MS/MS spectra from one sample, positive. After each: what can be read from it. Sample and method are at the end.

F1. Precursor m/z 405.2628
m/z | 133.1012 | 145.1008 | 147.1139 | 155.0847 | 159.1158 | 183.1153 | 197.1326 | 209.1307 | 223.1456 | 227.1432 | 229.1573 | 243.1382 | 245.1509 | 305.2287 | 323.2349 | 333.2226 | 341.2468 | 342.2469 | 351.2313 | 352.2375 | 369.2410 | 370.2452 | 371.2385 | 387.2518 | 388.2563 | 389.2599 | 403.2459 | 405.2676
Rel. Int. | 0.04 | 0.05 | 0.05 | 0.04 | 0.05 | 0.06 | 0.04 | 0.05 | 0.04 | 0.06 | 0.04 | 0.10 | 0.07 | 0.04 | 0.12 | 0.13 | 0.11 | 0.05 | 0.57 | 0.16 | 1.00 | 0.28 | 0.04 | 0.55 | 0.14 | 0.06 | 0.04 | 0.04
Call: C24H36O5, [M+H]+: 3a-7,12-diketo-cholanic-acid or an isomer (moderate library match). CC(CCC(=O)O)C1CCC2C3C(=O)CC4CC(O)CCC4(C)C3CC(=O)C12C. (Steroids and steroid derivatives). Eluted at 186 s.

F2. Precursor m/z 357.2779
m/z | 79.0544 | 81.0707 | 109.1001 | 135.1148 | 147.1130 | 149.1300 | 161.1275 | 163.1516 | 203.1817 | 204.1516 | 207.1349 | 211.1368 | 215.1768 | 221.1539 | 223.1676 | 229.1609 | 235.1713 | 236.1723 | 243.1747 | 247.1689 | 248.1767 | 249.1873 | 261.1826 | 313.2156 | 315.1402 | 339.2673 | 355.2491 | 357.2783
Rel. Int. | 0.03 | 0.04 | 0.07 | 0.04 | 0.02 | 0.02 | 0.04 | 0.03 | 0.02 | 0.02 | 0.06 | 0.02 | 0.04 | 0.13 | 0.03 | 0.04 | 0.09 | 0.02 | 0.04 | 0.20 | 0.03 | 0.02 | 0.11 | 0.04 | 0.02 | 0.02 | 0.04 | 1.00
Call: The ion is C24H37O2+. Eluted at 194 s.

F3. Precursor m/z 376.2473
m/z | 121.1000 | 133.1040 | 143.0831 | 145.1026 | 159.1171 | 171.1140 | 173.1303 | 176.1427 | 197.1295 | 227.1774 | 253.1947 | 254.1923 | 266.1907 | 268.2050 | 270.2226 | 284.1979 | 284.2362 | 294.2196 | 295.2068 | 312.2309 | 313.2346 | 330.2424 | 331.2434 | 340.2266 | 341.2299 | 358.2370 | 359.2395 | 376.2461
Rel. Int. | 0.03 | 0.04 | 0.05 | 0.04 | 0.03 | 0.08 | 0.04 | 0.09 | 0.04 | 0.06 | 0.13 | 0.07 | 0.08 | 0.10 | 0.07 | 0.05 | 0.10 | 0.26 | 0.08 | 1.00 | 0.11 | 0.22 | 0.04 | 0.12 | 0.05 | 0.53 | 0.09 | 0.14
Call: Ion C22H34NO4+, likely [M+H]+ of C22H33NO4; structure open. Eluted at 199 s.

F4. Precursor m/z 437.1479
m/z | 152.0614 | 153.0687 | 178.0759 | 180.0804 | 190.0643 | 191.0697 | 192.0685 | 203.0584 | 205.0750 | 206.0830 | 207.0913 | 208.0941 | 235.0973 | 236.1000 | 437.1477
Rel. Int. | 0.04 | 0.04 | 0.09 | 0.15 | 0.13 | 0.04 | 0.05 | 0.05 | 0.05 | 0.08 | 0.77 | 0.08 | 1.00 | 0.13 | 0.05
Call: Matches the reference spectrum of Losartan carboxylic acid. Formula C22H21ClN6O2, ion [M+H]+, structure CCCCc1nc(Cl)c(C(=O)O)n1Cc1ccc(-c2ccccc2-c2nn[nH]n2)cc1. Compound class: Benzenoids / Benzene and substituted derivatives. Eluted at 206 s.

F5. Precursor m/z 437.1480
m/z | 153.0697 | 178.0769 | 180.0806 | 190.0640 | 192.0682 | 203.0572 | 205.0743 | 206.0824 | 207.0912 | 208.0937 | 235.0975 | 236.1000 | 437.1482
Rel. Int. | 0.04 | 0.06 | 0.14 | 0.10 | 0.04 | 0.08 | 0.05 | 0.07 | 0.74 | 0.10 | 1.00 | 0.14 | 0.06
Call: [M+H]+ of Losartan carboxylic acid (C22H21ClN6O2); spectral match. CCCCc1nc(Cl)c(C(=O)O)n1Cc1ccc(-c2ccccc2-c2nn[nH]n2)cc1. Compound class: Benzene and substituted derivatives. Eluted at 207 s.

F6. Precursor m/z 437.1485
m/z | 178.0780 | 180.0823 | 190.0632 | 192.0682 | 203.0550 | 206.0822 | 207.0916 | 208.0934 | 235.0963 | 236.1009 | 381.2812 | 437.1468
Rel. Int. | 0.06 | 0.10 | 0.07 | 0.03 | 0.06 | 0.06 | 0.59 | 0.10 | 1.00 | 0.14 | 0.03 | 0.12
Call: [M+H]+, C22H21ClN6O2, CCCCc1nc(Cl)c(C(=O)O)n1Cc1ccc(-c2ccccc2-c2nn[nH]n2)cc1, Losartan carboxylic acid [level 2] Isomers are not excluded. Belongs to Benzene and substituted derivatives. Eluted at 208 s.

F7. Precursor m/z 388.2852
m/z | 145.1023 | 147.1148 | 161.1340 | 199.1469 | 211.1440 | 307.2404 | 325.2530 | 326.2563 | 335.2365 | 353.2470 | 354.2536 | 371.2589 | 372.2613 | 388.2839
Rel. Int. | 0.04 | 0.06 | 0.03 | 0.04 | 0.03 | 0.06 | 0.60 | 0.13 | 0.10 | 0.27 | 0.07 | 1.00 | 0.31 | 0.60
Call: The ion is C24H38NO3+. Class: Steroids and steroid derivatives. Eluted at 209 s.
Candidates, with the chance of each: 7% 3-Oxo-5beta-chola-7,9(11)-dien-24-oic Acid, CC(CCC(=O)O)C1CCC2C3=CCC4CC(=O)CCC4(C)C3=CCC21C as [M+NH4]+; 6% CC(CCC(N)=O)C1CCC2C3CCC4CC(=O)CCC4(C)C3CC(=O)C12C as [M+H]+; 5% CC(CCC(=O)O)C1CCC2C3C=CC4C=CCCC4(C)C3CC(=O)C12C as [M+NH4]+ (in silico); 82% something else

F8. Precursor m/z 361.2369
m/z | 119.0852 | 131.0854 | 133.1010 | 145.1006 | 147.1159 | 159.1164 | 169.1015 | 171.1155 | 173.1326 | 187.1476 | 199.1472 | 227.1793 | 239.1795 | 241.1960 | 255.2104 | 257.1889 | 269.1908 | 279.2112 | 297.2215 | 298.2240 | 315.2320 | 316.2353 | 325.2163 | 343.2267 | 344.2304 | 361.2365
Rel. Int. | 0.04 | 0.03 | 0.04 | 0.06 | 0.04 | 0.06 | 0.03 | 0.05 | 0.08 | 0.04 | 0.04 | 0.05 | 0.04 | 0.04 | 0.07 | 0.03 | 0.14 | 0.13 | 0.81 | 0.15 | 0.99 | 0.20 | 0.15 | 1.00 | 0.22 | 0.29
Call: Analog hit: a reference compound | C=CC1(C)CC(O)C2(CCC3C(C)(C(=O)O)CCCC3(C)C2=O)C1 | [M+H]+ | delta +26.0157 | +C2H2. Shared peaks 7, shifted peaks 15. Ion C22H33O4+, neutral C22H32O4. The link is tentative. Eluted at 211 s.

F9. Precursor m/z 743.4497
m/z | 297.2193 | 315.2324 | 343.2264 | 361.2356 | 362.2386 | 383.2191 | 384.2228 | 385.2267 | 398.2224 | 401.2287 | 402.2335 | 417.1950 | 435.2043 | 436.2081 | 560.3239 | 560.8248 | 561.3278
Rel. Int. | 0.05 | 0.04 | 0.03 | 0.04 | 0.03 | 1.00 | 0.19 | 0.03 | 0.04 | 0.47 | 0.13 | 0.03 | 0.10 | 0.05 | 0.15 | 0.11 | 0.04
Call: Unassigned. Eluted at 212 s.

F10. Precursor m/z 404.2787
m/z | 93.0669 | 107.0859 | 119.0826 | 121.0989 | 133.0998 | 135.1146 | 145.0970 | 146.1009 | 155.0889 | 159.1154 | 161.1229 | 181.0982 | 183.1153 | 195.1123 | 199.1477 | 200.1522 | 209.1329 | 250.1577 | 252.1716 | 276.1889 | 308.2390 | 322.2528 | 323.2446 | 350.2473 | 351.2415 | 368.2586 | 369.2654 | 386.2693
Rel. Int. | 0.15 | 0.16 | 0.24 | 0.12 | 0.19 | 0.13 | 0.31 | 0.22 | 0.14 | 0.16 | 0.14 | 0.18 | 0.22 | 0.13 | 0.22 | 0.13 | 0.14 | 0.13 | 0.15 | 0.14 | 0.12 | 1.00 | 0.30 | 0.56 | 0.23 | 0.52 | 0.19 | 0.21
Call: Ion C24H38NO4+, likely [M+H]+ of C24H37NO4; structure open. Eluted at 221 s.

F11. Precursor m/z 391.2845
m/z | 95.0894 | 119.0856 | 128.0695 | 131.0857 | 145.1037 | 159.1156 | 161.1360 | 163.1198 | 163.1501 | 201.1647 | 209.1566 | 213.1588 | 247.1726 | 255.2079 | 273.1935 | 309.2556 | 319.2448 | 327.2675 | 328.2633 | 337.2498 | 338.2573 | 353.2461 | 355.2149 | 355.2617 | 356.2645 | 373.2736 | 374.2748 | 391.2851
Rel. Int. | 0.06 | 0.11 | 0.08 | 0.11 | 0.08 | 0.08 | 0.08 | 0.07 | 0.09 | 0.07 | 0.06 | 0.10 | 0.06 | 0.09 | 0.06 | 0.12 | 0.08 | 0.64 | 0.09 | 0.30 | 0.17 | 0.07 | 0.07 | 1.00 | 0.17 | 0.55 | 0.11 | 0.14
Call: The ion is C24H39O4+. Class: Steroids and steroid derivatives. Eluted at 224 s.

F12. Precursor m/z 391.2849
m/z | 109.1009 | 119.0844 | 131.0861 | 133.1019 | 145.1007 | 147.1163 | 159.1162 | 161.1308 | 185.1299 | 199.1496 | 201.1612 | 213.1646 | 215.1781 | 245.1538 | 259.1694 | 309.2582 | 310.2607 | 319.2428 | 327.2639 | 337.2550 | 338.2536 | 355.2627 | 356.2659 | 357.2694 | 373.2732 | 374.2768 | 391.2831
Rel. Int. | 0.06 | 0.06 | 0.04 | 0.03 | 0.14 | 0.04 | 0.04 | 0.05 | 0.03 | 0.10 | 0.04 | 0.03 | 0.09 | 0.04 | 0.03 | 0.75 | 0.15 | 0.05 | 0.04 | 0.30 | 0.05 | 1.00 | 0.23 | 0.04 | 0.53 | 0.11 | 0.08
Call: [M+H]+ of 12-Ketolithocholic acid (C24H38O4); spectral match. CC(CCC(=O)O)C1CCC2C3CCC4CC(O)CCC4(C)C3CC(=O)C12C. Compound class: Lipids and lipid-like molecules / Steroids and steroid derivatives. Eluted at 232 s.

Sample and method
Sample origin: Homo sapiens
MS platform: maXis
Study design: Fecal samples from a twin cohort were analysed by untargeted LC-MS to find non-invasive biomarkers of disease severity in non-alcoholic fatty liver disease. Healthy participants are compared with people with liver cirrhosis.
Material: feces
Extract: methanol-water (1:1)
Method: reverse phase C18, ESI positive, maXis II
Clinical group: healthy
Title: twin study
